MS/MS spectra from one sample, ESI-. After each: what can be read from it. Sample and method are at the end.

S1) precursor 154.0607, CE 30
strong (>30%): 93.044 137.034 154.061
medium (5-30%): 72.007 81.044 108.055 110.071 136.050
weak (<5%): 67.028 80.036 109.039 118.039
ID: Assigned ions: 137.034 C6H5N2O2-, 136.050 C6H6N3O-, 110.071 C5H8N3-, 108.055 C5H6N3-, 93.044 C5H5N2-, 72.007 C2H2NO2-. Level 2: histidine | C6H9N3O2 | [M-H]- | NC(Cc1cnc[nH]1)C(=O)O Regioisomers cannot be ruled out by MS2. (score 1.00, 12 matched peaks). RT = 584 s

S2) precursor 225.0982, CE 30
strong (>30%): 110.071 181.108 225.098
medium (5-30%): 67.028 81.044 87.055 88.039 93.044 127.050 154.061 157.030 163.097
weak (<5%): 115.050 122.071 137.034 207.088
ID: Peaks explained: 181.108 C8H13N4O-, 110.071 C5H8N3-, 88.039 C3H6NO2-, 87.055 C3H7N2O-. C9H13N4O3-; most likely C9H14N4O3 as [M-H]-. No structure assigned. Likely class: Carboxylic acids and derivatives. Estimated probability 0.99. RT = 584 s.
Chance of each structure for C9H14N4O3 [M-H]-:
- Alanylhistidine, CC(N)C(=O)NC(Cc1cnc[nH]1)C(=O)O (0.42)
- Carnosine, NCCC(=O)NC(Cc1cnc[nH]1)C(=O)O (0.34)
- other (0.24)

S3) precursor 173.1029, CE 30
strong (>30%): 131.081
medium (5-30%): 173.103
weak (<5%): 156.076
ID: Assigned ions: 156.076 C6H10N3O2-, 131.081 C5H11N2O2-. C6H14N4O2, seen as [M-H]-; assigned to Arginine, NC(N)=NCCCC(N)C(=O)O. Estimated probability 0.92. RT = 584 s.
Chance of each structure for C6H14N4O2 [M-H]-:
- Arginine, NC(N)=NCCCC(N)C(=O)O (0.92)
- other (0.08)

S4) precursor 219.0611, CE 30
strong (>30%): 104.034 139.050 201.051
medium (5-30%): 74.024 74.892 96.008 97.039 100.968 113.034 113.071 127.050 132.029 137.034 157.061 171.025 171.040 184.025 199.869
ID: Assigned ions: 201.051 C7H9N2O5-, 139.050 C6H7N2O2-, 113.071 C5H9N2O-, 104.034 C3H6NO3-. C7H11N2O6-; most likely C7H12N2O6 as [M-H]-. No structure assigned. Estimated probability 0.97. RT = 585 s.
Chance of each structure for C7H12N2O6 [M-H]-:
- Asp-Ser, NC(CC(=O)O)C(=O)NC(CO)C(=O)O (0.28)
- beta-Aspartylserine, NC(CC(=O)NC(CO)C(=O)O)C(=O)O (0.04)
- other (0.68)

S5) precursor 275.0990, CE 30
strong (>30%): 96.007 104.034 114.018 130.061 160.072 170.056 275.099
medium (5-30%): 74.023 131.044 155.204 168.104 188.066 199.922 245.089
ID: Composition C9H15N4O6-; not identified further. Estimated probability 1.00. RT = 585 s

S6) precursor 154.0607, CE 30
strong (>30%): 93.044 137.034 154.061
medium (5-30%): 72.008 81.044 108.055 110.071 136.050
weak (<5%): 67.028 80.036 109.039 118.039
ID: [M-H]- of histidine (C6H9N3O2); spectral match. NC(Cc1cnc[nH]1)C(=O)O A positional isomer or stereoisomer could give the same spectrum. (Organic acids and derivatives / Carboxylic acids and derivatives). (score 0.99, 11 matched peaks). RT = 587 s

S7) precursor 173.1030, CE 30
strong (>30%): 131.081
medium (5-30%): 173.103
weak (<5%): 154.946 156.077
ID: C6H14N4O2, seen as [M-H]-; assigned to Arginine, NC(N)=NCCCC(N)C(=O)O. Estimated probability 0.92. RT = 588 s.
Chance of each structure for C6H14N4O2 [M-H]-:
- Arginine, NC(N)=NCCCC(N)C(=O)O (0.92)
- other (0.08)

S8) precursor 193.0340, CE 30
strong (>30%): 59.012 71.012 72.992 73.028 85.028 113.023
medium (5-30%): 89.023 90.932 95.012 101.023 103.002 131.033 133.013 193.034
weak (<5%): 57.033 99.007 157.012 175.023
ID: Assigned ions: 113.023 C5H5O3-, 72.992 C2HO3-, 59.012 C2H3O2-. Composition C6H9O7-; not identified further. Likely class: Organooxygen compounds. Estimated probability 1.00. RT = 589 s

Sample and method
Organism or sample type: Homo sapiens
Acquired on: Thermo Q Exactive Plus Orbitrap
Sample: material: jejunum lumen supernatant; time: time point 3; method: HILIC, negative mode; factor: Time point 3
Study: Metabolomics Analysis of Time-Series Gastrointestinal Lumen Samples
